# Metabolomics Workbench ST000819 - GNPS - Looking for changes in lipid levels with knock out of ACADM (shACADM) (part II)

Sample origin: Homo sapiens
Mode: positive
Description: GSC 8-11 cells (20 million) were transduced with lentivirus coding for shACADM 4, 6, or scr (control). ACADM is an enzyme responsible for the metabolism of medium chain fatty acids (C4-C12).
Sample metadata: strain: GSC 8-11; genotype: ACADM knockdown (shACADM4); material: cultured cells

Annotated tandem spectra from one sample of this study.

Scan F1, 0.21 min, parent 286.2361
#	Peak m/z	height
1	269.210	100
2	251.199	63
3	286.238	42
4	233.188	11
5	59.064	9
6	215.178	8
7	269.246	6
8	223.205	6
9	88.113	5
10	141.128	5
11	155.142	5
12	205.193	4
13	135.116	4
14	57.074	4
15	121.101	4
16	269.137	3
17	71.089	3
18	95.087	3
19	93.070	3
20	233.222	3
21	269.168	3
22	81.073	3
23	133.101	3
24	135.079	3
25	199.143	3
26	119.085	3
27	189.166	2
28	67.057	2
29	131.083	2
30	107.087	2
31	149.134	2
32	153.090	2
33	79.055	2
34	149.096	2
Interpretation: Best ion formula, uncertain: C16H32NO3+. Estimated probability 0.80.
Peaks:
88.113 C5H14N+
141.128 C9H17O+
155.142 C10H19O+
215.178 C16H23+ (loss of H9NO3)
223.205 C15H27O+ (loss of CH5NO2)
233.188 C16H25O+ (loss of 2 H2O + NH3)
251.199 C16H27O2+ (loss of H2O + NH3)
269.210 C16H29O3+ (loss of NH3)
286.238 precursor

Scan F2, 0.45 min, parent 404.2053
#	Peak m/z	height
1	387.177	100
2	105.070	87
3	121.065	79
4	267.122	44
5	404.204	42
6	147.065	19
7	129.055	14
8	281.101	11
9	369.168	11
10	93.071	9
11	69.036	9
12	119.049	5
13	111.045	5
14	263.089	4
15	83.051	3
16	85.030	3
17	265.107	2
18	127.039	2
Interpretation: Ion C22H30NO6+, likely [M+NH4]+ of C22H26O6; structure open. Estimated probability 0.99.
Peaks:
105.070 C8H9+
111.045 C6H7O2+
119.049 C8H7O+
121.065 C8H9O+
129.055 C6H9O3+
147.065 C6H11O4+
267.122 C14H19O5+
281.101 C14H17O6+
369.168 C22H25O5+ (loss of H2O + NH3)
387.177 C22H27O6+ (loss of NH3)
404.204 precursor
Ranked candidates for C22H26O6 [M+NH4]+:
Cc1ccc(C2OC3COC(c4ccc(C)cc4)OC3C(C(O)CO)O2)cc1 47%
Cc1cccc(C2OC3COC(c4cccc(C)c4)OC3C(C(O)CO)O2)c1 6%
Cc1ccccc1C1OC2COC(c3ccccc3C)OC2C(C(O)CO)O1 5%
Cc1ccc(C2OCC(C3OC(c4ccc(C)cc4)OC3C(O)CO)O2)cc1 4%
other 38%

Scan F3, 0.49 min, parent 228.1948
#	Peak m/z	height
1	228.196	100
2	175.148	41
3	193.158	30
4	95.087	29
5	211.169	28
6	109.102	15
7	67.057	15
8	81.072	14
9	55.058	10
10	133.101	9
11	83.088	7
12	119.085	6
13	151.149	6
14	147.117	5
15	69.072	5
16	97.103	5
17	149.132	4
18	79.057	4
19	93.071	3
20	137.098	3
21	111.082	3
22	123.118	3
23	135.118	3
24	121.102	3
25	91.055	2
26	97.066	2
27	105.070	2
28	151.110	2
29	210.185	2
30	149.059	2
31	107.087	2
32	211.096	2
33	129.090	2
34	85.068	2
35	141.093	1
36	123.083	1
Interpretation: Ion formula C13H26NO2+; adduct and structure open. Class: Fatty Acyls. Estimated probability 1.00.
Peaks:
91.055 C7H7+
93.071 C7H9+
105.070 C8H9+
109.102 C8H13+
119.085 C9H11+
121.102 C9H13+
129.090 C7H13O2+ (loss of C6H13N)
133.101 C10H13+ (loss of C3H13NO2)
147.117 C11H15+ (loss of C2H11NO2)
149.132 C11H17+ (loss of C2H9NO2)
151.149 C11H19+ (loss of C2H7NO2)
175.148 C13H19+ (loss of 2 H2O + NH3)
193.158 C13H21O+ (loss of H2O + NH3)
210.185 C13H24NO+ (loss of H2O)
211.169 C13H23O2+ (loss of NH3)
228.196 precursor

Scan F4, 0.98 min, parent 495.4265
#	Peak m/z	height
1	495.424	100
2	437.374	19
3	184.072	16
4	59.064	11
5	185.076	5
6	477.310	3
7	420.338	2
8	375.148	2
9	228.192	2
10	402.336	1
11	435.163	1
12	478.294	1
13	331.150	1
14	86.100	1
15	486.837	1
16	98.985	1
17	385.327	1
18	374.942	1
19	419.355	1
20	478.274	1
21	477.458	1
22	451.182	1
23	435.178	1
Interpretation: Not annotated.

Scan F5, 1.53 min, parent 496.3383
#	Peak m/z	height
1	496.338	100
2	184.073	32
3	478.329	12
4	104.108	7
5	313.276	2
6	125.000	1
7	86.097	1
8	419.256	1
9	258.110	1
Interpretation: Level 3: LPC 16:0 | C24H50NO7P | [M+H]+. The spectrum gives chain length, not branching or attachment site.
Peaks:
104.108 C5H14NO+
125.000 C2H6O4P+
184.073 C5H15NO4P+
478.329 C24H49NO6P+ (loss of H2O)
496.338 precursor

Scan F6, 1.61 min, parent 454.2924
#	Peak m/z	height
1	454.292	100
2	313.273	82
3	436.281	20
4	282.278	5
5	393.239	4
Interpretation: Level 3: LPE 16:0 | C21H44NO7P | [M+H]+. Branching and the place of the chain on the backbone are not determined.
Peaks:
282.278 C18H36NO+
313.273 C19H37O3+
393.239 C19H38O6P+ (loss of C2H7NO)
436.281 C21H43NO6P+ (loss of H2O)
454.292 precursor

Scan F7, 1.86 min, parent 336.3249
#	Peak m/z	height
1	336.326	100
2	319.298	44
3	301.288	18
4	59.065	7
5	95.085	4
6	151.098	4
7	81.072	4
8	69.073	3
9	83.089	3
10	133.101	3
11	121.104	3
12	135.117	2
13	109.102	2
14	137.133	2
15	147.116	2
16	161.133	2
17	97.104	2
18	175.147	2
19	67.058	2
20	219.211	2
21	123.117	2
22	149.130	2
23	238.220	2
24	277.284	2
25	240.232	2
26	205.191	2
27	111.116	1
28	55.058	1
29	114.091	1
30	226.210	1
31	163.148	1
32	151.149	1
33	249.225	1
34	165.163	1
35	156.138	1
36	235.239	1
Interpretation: Ion formula C22H42NO+; adduct and structure open. Estimated probability 0.99.
Peaks:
95.085 C7H11+
109.102 C8H13+
133.101 C10H13+
135.117 C10H15+
137.133 C10H17+
147.116 C11H15+
161.133 C12H17+
175.147 C13H19+
219.211 C16H27+
301.288 C22H37+ (loss of H2O + NH3)
319.298 C22H39O+ (loss of NH3)
336.326 precursor

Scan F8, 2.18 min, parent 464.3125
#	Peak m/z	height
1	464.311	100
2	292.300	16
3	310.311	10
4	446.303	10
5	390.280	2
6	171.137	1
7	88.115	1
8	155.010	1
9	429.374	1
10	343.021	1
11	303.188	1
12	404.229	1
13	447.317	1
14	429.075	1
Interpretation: Lipid LPE O-18:2 (C23H46NO6P, [M+H]+); chains and positions are not fixed. Estimated probability 0.94.
Peaks:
155.010 C3H8O5P+
171.137 C10H19O2+
292.300 C20H38N+
310.311 C20H40NO+
446.303 C23H45NO5P+ (loss of H2O)
464.311 precursor

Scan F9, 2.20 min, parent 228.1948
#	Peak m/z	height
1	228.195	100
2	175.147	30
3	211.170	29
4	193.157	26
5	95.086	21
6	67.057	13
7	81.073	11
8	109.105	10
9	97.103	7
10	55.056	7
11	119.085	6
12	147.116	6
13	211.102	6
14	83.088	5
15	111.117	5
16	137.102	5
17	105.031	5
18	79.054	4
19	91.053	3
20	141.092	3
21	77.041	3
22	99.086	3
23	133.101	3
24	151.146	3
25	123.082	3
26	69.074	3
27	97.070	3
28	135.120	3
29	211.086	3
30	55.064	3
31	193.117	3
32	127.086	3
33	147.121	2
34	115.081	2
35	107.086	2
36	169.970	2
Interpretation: Ion formula C13H26NO2+; adduct and structure open. Estimated probability 1.00.
Peaks:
79.054 C6H7+
95.086 C7H11+
107.086 C8H11+
111.117 C8H15+
119.085 C9H11+
133.101 C10H13+ (loss of C3H13NO2)
147.116 C11H15+ (loss of C2H11NO2)
175.147 C13H19+ (loss of 2 H2O + NH3)
193.157 C13H21O+ (loss of H2O + NH3)
211.170 C13H23O2+ (loss of NH3)
228.195 precursor

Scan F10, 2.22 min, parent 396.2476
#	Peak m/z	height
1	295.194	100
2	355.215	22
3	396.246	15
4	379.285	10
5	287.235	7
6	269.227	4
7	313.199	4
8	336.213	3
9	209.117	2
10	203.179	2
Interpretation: Not annotated.

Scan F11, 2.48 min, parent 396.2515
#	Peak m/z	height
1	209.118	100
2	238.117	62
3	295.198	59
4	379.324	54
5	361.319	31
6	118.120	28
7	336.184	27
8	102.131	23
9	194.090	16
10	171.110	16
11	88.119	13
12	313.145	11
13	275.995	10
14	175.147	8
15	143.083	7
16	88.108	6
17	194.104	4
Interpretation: Unknown.

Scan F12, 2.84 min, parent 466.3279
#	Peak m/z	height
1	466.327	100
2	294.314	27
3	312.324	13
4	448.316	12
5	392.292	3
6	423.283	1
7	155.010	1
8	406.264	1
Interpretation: Ion C23H49NO6P+, likely [M+H]+ of C23H48NO6P; structure open. Estimated probability 0.98.
Peaks:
294.314 C20H40N+
312.324 C20H42NO+
392.292 C20H43NO4P+ (loss of C3H6O2)
448.316 C23H47NO5P+ (loss of H2O)
466.327 precursor

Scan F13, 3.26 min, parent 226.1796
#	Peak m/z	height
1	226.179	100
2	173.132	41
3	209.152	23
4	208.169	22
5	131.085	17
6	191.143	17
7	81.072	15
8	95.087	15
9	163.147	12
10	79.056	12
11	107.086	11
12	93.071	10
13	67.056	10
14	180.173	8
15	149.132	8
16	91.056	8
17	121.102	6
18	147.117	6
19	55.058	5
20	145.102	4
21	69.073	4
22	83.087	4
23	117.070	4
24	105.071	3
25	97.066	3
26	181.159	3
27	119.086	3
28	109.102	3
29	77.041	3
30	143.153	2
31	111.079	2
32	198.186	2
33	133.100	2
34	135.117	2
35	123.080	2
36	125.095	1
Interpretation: Ion formula C13H24NO2+; adduct and structure open. Estimated probability 1.00.
Peaks:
93.071 C7H9+
97.066 C6H9O+
105.071 C8H9+
107.086 C8H11+
117.070 C9H9+
119.086 C9H11+
121.102 C9H13+
123.080 C8H11O+
131.085 C10H11+ (loss of C3H13NO2)
135.117 C10H15+ (loss of C3H9NO2)
145.102 C11H13+ (loss of C2H11NO2)
147.117 C11H15+ (loss of C2H9NO2)
149.132 C11H17+ (loss of C2H7NO2)
163.147 C12H19+ (loss of CH5NO2)
173.132 C13H17+ (loss of 2 H2O + NH3)
180.173 C12H22N+ (loss of CH2O2)
181.159 C12H21O+ (loss of CH3NO)
191.143 C13H19O+ (loss of H2O + NH3)
198.186 C12H24NO+ (loss of CO)
208.169 C13H22NO+ (loss of H2O)
209.152 C13H21O2+ (loss of NH3)
226.179 precursor

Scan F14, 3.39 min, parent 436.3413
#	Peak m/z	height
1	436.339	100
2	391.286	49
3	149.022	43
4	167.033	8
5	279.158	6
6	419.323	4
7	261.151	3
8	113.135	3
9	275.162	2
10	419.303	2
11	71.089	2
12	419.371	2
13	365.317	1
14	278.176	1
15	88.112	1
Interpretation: Ion C26H46NO4+, likely [M+NH4]+ of C26H42O4; structure open. Estimated probability 0.93.
Peaks:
149.022 C8H5O3+
167.033 C8H7O4+
279.158 C16H23O4+
391.286 C24H39O4+ (loss of C2H7N)
436.339 precursor

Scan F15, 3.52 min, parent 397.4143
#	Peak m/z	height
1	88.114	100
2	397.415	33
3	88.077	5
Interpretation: Unknown.

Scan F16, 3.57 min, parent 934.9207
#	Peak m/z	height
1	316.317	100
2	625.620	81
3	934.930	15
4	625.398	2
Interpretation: No annotation.

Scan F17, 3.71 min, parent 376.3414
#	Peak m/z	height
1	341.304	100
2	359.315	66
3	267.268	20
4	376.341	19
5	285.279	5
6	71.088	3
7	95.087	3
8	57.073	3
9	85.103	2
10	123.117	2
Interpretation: Ion C21H46NO4+, likely [M+NH4]+ of C21H42O4; structure open. Class: Glycerolipids. Estimated probability 1.00.
Peaks:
267.268 C18H35O+
285.279 C18H37O2+ (loss of C3H9NO2)
341.304 C21H41O3+ (loss of H2O + NH3)
359.315 C21H43O4+ (loss of NH3)
376.341 precursor

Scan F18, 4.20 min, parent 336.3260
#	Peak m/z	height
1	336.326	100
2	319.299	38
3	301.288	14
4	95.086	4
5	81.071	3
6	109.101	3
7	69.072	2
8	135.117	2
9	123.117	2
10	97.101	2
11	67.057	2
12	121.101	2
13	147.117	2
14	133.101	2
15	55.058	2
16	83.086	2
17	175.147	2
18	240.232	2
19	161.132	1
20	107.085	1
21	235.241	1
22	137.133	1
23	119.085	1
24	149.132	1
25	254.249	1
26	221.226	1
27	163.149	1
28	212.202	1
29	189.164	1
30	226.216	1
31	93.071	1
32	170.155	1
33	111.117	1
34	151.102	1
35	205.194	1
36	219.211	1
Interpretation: Ion formula C22H42NO+; adduct and structure open. Estimated probability 1.00.
Peaks:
83.086 C6H11+
95.086 C7H11+
97.101 C7H13+
109.101 C8H13+
121.101 C9H13+
123.117 C9H15+
133.101 C10H13+
135.117 C10H15+
147.117 C11H15+
175.147 C13H19+
240.232 C15H30NO+ (loss of C7H12)
301.288 C22H37+ (loss of H2O + NH3)
319.299 C22H39O+ (loss of NH3)
336.326 precursor
